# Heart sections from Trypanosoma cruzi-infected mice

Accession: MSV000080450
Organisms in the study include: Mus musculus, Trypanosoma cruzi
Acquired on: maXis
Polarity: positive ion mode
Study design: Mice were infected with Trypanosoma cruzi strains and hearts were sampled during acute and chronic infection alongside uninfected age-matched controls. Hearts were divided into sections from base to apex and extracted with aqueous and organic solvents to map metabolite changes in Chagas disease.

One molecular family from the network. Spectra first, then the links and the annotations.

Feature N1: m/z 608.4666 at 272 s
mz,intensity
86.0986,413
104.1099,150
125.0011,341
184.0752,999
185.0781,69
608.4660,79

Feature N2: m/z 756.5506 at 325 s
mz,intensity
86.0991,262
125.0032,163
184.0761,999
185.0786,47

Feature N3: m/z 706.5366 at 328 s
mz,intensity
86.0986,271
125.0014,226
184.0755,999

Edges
N3 to N2: +50.0140, +C4H2
N1 to N2: +148.0840, +C10H12O

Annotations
N2: Lipid PC 34:3 (C42H78NO8P, [M+H]+); chains and positions are not fixed.
N3: [M+H]+ of PC 30:0, C38H76NO8P; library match, given at the level the spectrum supports. Only the total of carbons and double bonds is known.
N1: Lipid LPC 24:0 (C32H66NO7P, [M+H]+), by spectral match. Belongs to lysophosphatidylcholine.
